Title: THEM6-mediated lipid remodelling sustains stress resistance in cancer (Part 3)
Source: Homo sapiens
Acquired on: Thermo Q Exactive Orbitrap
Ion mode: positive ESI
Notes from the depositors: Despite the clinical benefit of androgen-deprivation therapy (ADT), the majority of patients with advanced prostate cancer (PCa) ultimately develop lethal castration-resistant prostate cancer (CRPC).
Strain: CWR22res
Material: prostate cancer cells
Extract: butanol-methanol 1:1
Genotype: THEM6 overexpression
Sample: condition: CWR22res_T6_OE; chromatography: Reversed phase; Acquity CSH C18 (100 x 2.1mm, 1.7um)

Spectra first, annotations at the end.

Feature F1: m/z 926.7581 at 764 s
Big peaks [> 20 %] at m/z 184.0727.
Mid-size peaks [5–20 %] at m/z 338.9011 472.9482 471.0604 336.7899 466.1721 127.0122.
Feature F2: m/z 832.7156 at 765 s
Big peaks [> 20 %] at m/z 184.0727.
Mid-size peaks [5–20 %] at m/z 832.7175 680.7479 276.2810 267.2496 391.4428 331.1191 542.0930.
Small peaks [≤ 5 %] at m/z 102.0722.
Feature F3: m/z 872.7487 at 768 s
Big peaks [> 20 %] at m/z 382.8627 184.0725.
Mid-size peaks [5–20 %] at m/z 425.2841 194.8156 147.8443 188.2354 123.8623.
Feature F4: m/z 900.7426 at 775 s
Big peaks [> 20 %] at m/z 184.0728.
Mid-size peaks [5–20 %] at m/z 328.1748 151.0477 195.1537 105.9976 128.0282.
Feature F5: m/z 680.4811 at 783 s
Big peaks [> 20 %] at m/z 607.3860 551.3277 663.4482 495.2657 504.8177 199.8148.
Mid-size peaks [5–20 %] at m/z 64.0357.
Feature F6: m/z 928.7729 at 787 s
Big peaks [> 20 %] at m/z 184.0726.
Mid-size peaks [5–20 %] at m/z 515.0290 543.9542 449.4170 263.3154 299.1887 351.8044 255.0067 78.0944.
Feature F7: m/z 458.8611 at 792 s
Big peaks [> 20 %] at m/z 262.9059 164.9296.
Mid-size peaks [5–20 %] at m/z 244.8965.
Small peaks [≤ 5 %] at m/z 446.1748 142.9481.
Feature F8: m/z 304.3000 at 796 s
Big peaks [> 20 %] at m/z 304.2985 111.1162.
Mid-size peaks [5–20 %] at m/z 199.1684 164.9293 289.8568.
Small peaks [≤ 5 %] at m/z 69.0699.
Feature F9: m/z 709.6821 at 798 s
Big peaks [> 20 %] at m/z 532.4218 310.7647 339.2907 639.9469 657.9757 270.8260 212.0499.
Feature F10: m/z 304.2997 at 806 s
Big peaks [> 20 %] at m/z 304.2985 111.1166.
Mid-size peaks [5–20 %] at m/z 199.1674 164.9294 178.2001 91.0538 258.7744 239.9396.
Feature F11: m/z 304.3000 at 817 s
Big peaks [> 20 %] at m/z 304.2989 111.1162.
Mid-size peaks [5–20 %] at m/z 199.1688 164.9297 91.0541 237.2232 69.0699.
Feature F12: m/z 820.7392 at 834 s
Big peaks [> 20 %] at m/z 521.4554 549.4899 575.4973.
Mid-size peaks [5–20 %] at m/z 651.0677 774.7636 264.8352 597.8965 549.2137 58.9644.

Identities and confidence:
F1 (926.7581): phosphatidylcholine; PC 46:2; C54H104NO8P; [M+H]+. Sum composition; the individual chains are not resolved.
F2 (832.7156): Lipid: PC O-40:0 (C48H98NO7P, [M+H]+).
F3 (872.7487): Level 3: PC O-43:1 | C51H102NO7P | [M+H]+. Sum composition; the individual chains are not resolved.
F4 (900.7426): Lipid: PC 44:1 (C52H102NO8P, [M+H]+).
F5 (680.4811): Unassigned.
F6 (928.7729): Level 3: PC 46:1 | C54H106NO8P | [M+H]+.
F7 (458.8611): Unassigned.
F8 (304.3000): The ion is C21H38N+. Estimated probability 0.97.
F9 (709.6821): Not annotated.
F10 (304.2997): The ion is C21H38N+. Estimated probability 0.97.
F11 (304.3000): The ion is C21H38N+.
F12 (820.7392): [M+NH4]+ of TG 48:2, C51H94O6 (rule-based lipid annotation). Only the total of carbons and double bonds is known.
